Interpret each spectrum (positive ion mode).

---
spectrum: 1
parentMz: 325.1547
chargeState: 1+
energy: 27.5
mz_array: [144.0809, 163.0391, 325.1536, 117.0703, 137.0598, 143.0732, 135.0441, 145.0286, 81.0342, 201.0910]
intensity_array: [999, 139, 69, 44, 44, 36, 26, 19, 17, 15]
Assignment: Likely formula C19H20N2O3 ([M+H]+, ion C19H21N2O3+). Likely class: Indoles and derivatives. (p = 0.94).
Assigned peaks: m/z 117.0703 C9H9+; m/z 137.0598 C8H9O2+ loss of C11H12N2O; m/z 144.0809 C10H10N+ loss of C9H11NO3; m/z 163.0391 C9H7O3+ loss of C10H14N2; m/z 325.1536 precursor
Ranked candidates for C19H20N2O3 [M+H]+: N-[2-(1H-indol-3-yl)ethyl]-2-(4-methoxyphenoxy)acetamide, COc1ccc(OCC(=O)NCCc2c[nH]c3ccccc23)cc1, p=0.23; O=C(CCc1ccc(O)c(O)c1)NCCc1c[nH]c2ccccc12 (in silico), p=0.06; none of these, p=0.71

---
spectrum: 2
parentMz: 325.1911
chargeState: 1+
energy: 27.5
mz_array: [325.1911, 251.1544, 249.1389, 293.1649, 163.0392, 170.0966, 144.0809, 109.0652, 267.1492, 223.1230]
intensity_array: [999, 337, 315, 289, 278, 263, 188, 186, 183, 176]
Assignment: Composition C20H25N2O2+; not identified further. (p = 1.00).
Assigned peaks: m/z 109.0652 C7H9O+; m/z 144.0809 C10H10N+ loss of C10H15NO2; m/z 170.0966 C12H12N+ loss of C8H13NO2; m/z 223.1230 C15H15N2+ loss of C5H10O2; m/z 249.1389 C17H17N2+ loss of C3H8O2; m/z 251.1544 C17H19N2+ loss of C3H6O2; m/z 267.1492 C17H19N2O+ loss of C3H6O; m/z 293.1649 C19H21N2O+ loss of CH4O; m/z 325.1911 precursor

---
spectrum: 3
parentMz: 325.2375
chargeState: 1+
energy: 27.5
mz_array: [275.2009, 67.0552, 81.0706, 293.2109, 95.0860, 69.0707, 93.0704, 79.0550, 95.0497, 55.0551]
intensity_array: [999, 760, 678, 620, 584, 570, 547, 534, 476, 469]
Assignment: Composition C19H33O4+; not identified further. (p = 1.00).
Assigned peaks: m/z 55.0551 C4H7+; m/z 67.0552 C5H7+; m/z 69.0707 C5H9+; m/z 79.0550 C6H7+; m/z 81.0706 C6H9+; m/z 93.0704 C7H9+; m/z 95.0497 C6H7O+; m/z 95.0860 C7H11+; m/z 275.2009 C18H27O2+ loss of CH6O2; m/z 293.2109 C18H29O3+ loss of CH4O

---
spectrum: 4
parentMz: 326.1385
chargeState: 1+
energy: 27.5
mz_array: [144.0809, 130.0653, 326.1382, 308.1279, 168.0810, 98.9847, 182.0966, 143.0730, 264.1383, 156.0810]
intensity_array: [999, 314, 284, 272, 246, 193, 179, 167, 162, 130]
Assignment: Composition C19H20NO4+; not identified further. (p = 0.99).
Assigned peaks: m/z 130.0653 C9H8N+ loss of C10H12O4; m/z 143.0730 C10H9N+•; m/z 144.0809 C10H10N+ loss of C9H10O4; m/z 156.0810 C11H10N+ loss of C8H10O4; m/z 168.0810 C12H10N+ loss of C7H10O4; m/z 182.0966 C13H12N+ loss of C6H8O4; m/z 264.1383 C18H18NO+ loss of CH2O3; m/z 308.1279 C19H18NO3+ loss of H2O; m/z 326.1382 precursor

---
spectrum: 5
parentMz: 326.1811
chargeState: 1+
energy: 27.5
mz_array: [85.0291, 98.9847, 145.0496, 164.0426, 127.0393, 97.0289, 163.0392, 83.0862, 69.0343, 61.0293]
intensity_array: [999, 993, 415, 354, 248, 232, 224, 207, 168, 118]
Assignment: Likely formula C13H24O8 ([M+NH4]+, ion C13H28NO8+). (p = 0.94).
Assigned peaks: m/z 61.0293 C2H5O2+; m/z 69.0343 C4H5O+; m/z 83.0862 C6H11+; m/z 85.0291 C4H5O2+; m/z 97.0289 C5H5O2+; m/z 127.0393 C6H7O3+ loss of C7H21NO5; m/z 145.0496 C6H9O4+ loss of C7H19NO4; m/z 163.0392 C9H7O3+ loss of C4H21NO5

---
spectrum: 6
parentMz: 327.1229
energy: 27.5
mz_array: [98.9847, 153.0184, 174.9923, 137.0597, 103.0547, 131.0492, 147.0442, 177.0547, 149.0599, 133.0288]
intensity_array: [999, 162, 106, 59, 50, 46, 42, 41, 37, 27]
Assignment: No annotation.

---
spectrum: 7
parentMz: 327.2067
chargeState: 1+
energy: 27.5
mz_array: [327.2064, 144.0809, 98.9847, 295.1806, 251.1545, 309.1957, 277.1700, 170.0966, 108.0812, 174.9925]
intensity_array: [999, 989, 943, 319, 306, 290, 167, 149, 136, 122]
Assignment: Likely formula C20H26N2O2 ([M+H]+, ion C20H27N2O2+). (p = 0.99).
Assigned peaks: m/z 108.0812 C7H10N+; m/z 144.0809 C10H10N+ loss of C10H17NO2; m/z 170.0966 C12H12N+ loss of C8H15NO2; m/z 251.1545 C17H19N2+ loss of C3H8O2; m/z 277.1700 C19H21N2+ loss of CH6O2; m/z 295.1806 C19H23N2O+ loss of CH4O; m/z 309.1957 C20H25N2O+ loss of H2O; m/z 327.2064 precursor

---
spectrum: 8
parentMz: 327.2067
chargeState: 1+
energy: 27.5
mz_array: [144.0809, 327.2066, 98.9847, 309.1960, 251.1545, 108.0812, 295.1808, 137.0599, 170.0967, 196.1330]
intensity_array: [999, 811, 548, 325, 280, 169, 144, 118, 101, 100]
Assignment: Likely formula C20H26N2O2 ([M+H]+, ion C20H27N2O2+). (p = 0.99).
Assigned peaks: m/z 108.0812 C7H10N+; m/z 137.0599 C8H9O2+ loss of C12H18N2; m/z 144.0809 C10H10N+ loss of C10H17NO2; m/z 170.0967 C12H12N+ loss of C8H15NO2; m/z 196.1330 C11H18NO2+ loss of C9H9N; m/z 251.1545 C17H19N2+ loss of C3H8O2; m/z 295.1808 C19H23N2O+ loss of CH4O; m/z 309.1960 C20H25N2O+ loss of H2O; m/z 327.2066 precursor

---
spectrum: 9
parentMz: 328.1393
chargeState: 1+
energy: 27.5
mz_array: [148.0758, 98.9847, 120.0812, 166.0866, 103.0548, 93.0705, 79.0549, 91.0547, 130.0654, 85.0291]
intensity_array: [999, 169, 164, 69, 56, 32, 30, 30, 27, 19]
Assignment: Likely formula C15H21NO7 ([M+H]+, ion C15H22NO7+). (p = 0.96).
Assigned peaks: m/z 103.0548 C8H7+; m/z 120.0812 C8H10N+; m/z 148.0758 C9H10NO+ loss of C6H12O6; m/z 166.0866 C9H12NO2+ loss of C6H10O5

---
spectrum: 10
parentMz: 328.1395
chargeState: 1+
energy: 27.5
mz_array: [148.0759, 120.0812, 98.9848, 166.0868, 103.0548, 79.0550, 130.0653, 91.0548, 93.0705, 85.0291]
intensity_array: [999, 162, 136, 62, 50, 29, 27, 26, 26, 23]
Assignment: Likely formula C15H21NO7 ([M+H]+, ion C15H22NO7+). (p = 0.96).
Assigned peaks: m/z 103.0548 C8H7+; m/z 120.0812 C8H10N+; m/z 148.0759 C9H10NO+ loss of C6H12O6; m/z 166.0868 C9H12NO2+ loss of C6H10O5

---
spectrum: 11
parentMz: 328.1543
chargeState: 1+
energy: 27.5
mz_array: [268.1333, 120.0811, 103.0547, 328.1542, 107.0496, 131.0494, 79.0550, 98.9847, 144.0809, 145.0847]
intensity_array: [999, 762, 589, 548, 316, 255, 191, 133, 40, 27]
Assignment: Likely formula C19H21NO4 ([M+H]+, ion C19H22NO4+). (p = 0.94).
Assigned peaks: m/z 79.0550 C6H7+; m/z 103.0547 C8H7+; m/z 107.0496 C7H7O+; m/z 120.0811 C8H10N+; m/z 131.0494 C9H7O+ loss of C10H15NO3; m/z 144.0809 C10H10N+ loss of C9H12O4; m/z 268.1333 C17H18NO2+ loss of C2H4O2; m/z 328.1542 precursor

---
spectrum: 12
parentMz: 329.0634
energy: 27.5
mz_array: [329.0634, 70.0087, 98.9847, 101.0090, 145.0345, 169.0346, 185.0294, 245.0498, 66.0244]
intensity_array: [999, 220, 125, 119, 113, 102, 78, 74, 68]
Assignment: Not annotated.

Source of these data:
Organism listed for the study: Nyssa sinensis
Instrument: Q Exactive
Title: Reference metabolome of Nyssa sinensis, several tissues, redundant spectra removed
